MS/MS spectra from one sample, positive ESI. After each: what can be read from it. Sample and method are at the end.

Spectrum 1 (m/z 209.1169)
209.1172 100 C12H17O3+ precursor
57.0704 30 C4H9+ (loss of C8H8O3)
181.1223 27 C11H17O2+ (loss of CO)
153.0547 26 C8H9O3+ (loss of C4H8)
111.0441 24 C6H7O2+ (loss of C6H10O)
191.1064 17 C12H15O2+ (loss of H2O)
125.0597 17 C7H9O2+ (loss of C5H8O)
83.0493 16 C5H7O+ (loss of C7H10O2)
163.1115 12 C11H15O+ (loss of CH2O2)
109.0285 8 C6H5O2+ (loss of C6H12O)
107.0490 8 C7H7O+ (loss of C5H10O2)
135.0439 6 C8H7O2+ (loss of C4H10O)
97.0650 6 C6H9O+ (loss of C6H8O2)
121.1010 4 C9H13+ (loss of C3H4O3)
55.0184 4 C3H3O+ (loss of C9H14O2)
149.0960 4 C10H13O+ (loss of C2H4O2)
93.0699 4 C7H9+ (loss of C5H8O3)
117.9595 4
71.0130 3 C3H3O2+ (loss of C9H14O)
107.0855 3 C8H11+ (loss of C4H6O3)
193.0855 3 C11H13O3+ (loss of CH4)
68.9975 3 C3HO2+ (loss of C9H16O)
Interpretation: The ion is C12H17O3+. (p = 1.00). RT 6.0 min.

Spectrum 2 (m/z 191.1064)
191.1065 100 C12H15O2+ precursor
95.0491 46 C6H7O+ (loss of C6H8O)
99.0440 45 C5H7O2+ (loss of C7H8)
85.0285 34 C4H5O2+ (loss of C8H10)
71.0494 23 C4H7O+ (loss of C8H8O)
75.0443 23 C3H7O2+ (loss of C9H8)
109.0283 14 C6H5O2+ (loss of C6H10)
107.0856 13 C8H11+ (loss of C4H4O2)
121.1013 12 C9H13+ (loss of C3H2O2)
125.0598 10 C7H9O2+ (loss of C5H6)
127.0753 10 C7H11O2+ (loss of C5H4)
87.0443 9 C4H7O2+ (loss of C8H8)
69.0338 9 C4H5O+ (loss of C8H10O)
55.0184 8 C3H3O+ (loss of C9H12O)
145.1013 8 C11H13+ (loss of CH2O2)
155.0703 8
59.0495 8 C3H7O+ (loss of C9H8O)
135.1164 8 C10H15+ (loss of C2O2)
168.9462 8
149.0826 7
93.0703 7 C7H9+ (loss of C5H6O2)
91.9141 6
Interpretation: The ion is C12H15O2+. (p = 0.93). RT 6.0 min.

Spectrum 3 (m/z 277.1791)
221.1174 100 C13H17O3+ (loss of C4H8)
277.1812 60 C17H25O3+ precursor
165.0547 44 C9H9O3+ (loss of C8H16)
57.0704 28 C4H9+
137.0596 17 C8H9O2+ (loss of C9H16O)
193.1217 6 C12H17O2+ (loss of C5H8O)
151.1116 4 C10H15O+ (loss of C7H10O2)
249.2206 4
133.1008 4
107.0855 4
175.1120 4
272.8545 3
135.1166 3
81.0701 3
244.8610 3
Interpretation: Ion C17H25O3+, likely [M+H]+ of C17H24O3; structure open. (p = 0.96). RT 6.1 min.
Possible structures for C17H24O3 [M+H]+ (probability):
- 1-(3,5-ditert-butyl-4-hydroxyphenyl)propane-1,2-dione, CC(=O)C(=O)c1cc(C(C)(C)C)c(O)c(C(C)(C)C)c1: 10%
- CC(C)(C)C1=CC(=CC(=O)CO)C=C(C(C)(C)C)C1=O: 3%
- not listed: 87%

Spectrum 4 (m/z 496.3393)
184.0732 100 C5H15NO4P+
104.1070 92 C5H14NO+
496.3391 15 C24H51NO7P+ precursor
86.0965 14 C5H12N+
60.0812 4
124.9991 4
105.1102 3
249.0309 3
112.9426 3
70.9520 3
74.0832 3
Interpretation: Lipid: LPC 16:0 (C24H50NO7P, [M+H]+). RT 6.3 min.

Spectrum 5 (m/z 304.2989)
304.2996 100 C21H38N+ precursor
91.0542 54 C7H7+
212.2369 33 C14H30N+ (loss of C7H8)
58.0656 19 C3H8N+
57.0703 6 C4H9+
89.0597 3
90.9767 3
145.8977 3
71.0858 3 C5H11+
120.0307 2
Interpretation: Benzododecinium, CCCCCCCCCCCC[N+](C)(C)Cc1ccccc1 or a close isomer (C21H38N, [M]+). Class: Benzene and substituted derivatives. (p = 0.95). RT 6.3 min.
Possible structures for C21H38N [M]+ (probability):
- Benzododecinium, CCCCCCCCCCCC[N+](C)(C)Cc1ccccc1: 95%
- not listed: 5%

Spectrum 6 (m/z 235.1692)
235.1695 100 C15H23O2+ precursor
179.1065 35 C11H15O2+ (loss of C4H8)
95.0856 27 C7H11+ (loss of C8H12O2)
57.0703 24 C4H9+ (loss of C11H14O2)
217.1957 23
81.0700 9 C6H9+ (loss of C9H14O2)
123.1167 9 C9H15+ (loss of C6H8O2)
109.1013 7 C8H13+ (loss of C7H10O2)
99.0440 6 C5H7O2+ (loss of C10H16)
147.1172 6 C11H15+ (loss of C4H8O2)
133.1015 6 C10H13+ (loss of C5H10O2)
124.1408 6
107.0853 6 C8H11+ (loss of C7H12O2)
93.0702 5 C7H9+ (loss of C8H14O2)
55.0546 5 C4H7+ (loss of C11H16O2)
67.0544 5 C5H7+ (loss of C10H16O2)
59.0494 5 C3H7O+ (loss of C12H16O)
Interpretation: Ion C15H23O2+, likely [M+H]+ of C15H22O2; structure open. (p = 0.95). RT 6.4 min.
Possible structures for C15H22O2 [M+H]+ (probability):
- 3,5-Ditert-butyl-4-hydroxybenzaldehyde, CC(C)(C)c1cc(C=O)cc(C(C)(C)C)c1O: 22%
- 3,5-Di-tert-butylsalicylaldehyde, CC(C)(C)c1cc(C=O)c(O)c(C(C)(C)C)c1: 13%
- 3,5-Di-tert-butylbenzoic acid, CC(C)(C)c1cc(C(=O)O)cc(C(C)(C)C)c1: 4%
- not listed: 61%

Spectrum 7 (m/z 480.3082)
339.2899 100 C21H39O3+ (loss of C2H8NO4P)
62.0604 27 C2H8NO+
89.0596 20 C4H9O2+
69.0700 9 C5H9+
340.2920 6
71.0858 6 C5H11+
109.1006 6 C8H13+
85.1009 5 C6H13+
240.8993 5
97.1015 5 C7H13+
57.0702 5 C4H9+
145.0595 5
243.9335 5
97.0146 5
227.8398 5
238.7806 5
104.1024 5
203.1642 5 C11H23O3+
Interpretation: Level 3: LPE 18:1 | C23H46NO7P | [M+H]+. The chain is known only by its carbons and double bonds. RT 6.4 min.

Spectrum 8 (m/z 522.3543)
184.0734 100 C5H15NO4P+
104.1070 74 C5H14NO+
86.0964 22 C5H12N+
124.9999 5 C2H6O4P+
68.9242 4
63.9980 4
Interpretation: LPC 18:1, C26H52NO7P, [M+H]+; lysophosphatidylcholine by its class-specific fragments. Double-bond position and branching are not determined. RT 6.4 min.

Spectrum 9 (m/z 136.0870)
136.0869 100 C7H10N3+ precursor
109.0759 47 C6H9N2+ (loss of HCN)
95.0603 23 C5H7N2+ (loss of C2H3N)
70.9421 22
81.0699 18 C6H9+ (loss of CHN3)
94.8994 14
107.0856 7
91.0542 7
109.0649 6
93.0700 6
67.0546 6 C5H7+ (loss of C2H3N3)
109.1014 6
88.9520 5
79.0544 5 C6H7+ (loss of CH3N3)
111.9682 5
129.9789 4
96.0683 4
54.9471 4
94.9665 4
95.0855 4
54.0343 3 C3H4N+ (loss of C4H6N2)
Interpretation: The ion is C7H10N3+. (p = 1.00). RT 6.5 min.

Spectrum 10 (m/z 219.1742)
219.1747 100 C15H23O+ precursor
57.0703 28 C4H9+ (loss of C11H14O)
163.1114 3 C11H15O+ (loss of C4H8)
203.1442 3
154.9740 2
84.9598 2
149.0954 2 C10H13O+ (loss of C5H10)
119.0857 2 C9H11+ (loss of C6H12O)
102.0008 2
135.0442 1
Interpretation: Ion C15H23O+, likely [M+H]+ of C15H22O; structure open. (p = 0.96). RT 6.5 min.
Possible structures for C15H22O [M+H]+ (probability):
- 3,5-Di-tert-butylbenzaldehyde, CC(C)(C)c1cc(C=O)cc(C(C)(C)C)c1: 13%
- not listed: 87%

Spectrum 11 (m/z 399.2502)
199.0728 100 C6H16O5P+
57.0703 90 C4H9+
101.0961 51 C6H13O+
83.0856 37 C6H11+
55.0547 35 C4H7+
299.1612 32 C12H28O6P+ (loss of C6H12O)
98.9841 19 H4O4P+
143.0104 17 C2H8O5P+
59.0495 9 C3H7O+
124.9997 7 C2H6O4P+
399.2510 4 C18H40O7P+ precursor
243.0981 3
200.0766 3
300.1637 2
58.0737 2
Interpretation: Tri(butoxyethyl)phosphate, CCCCOCCOP(=O)(OCCOCCCC)OCCOCCCC; C18H39O7P, [M+H]+. No standard was run. Class: Organic phosphoric acids and derivatives. (p = 0.97). RT 6.6 min.
Possible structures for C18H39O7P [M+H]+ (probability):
- Tri(butoxyethyl)phosphate, CCCCOCCOP(=O)(OCCOCCCC)OCCOCCCC: 97%
- not listed: 3%

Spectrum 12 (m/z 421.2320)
421.2325 100 C18H39NaO7P+ precursor
146.9817 54 C2H5NaO4P+
321.1434 38 C12H27NaO6P+ (loss of C6H12O)
221.0549 15 C6H15NaO5P+
203.0444 7 C6H13NaO4P+
322.1461 3
141.0884 3 C6H14NaO2+
Interpretation: Ion C18H39NaO7P+, likely [M+Na]+ of C18H39O7P; structure open. Class: Organic phosphoric acids and derivatives. (p = 1.00). RT 6.6 min.
Possible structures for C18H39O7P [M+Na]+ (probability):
- Tri(butoxyethyl)phosphate, CCCCOCCOP(=O)(OCCOCCCC)OCCOCCCC: 17%
- not listed: 83%

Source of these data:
Organism: Homo sapiens
MS platform: Q Exactive
Time: 19:00 h
Extract: 80% methanol
Material: saliva
Study: SEED - Saliva Dataset
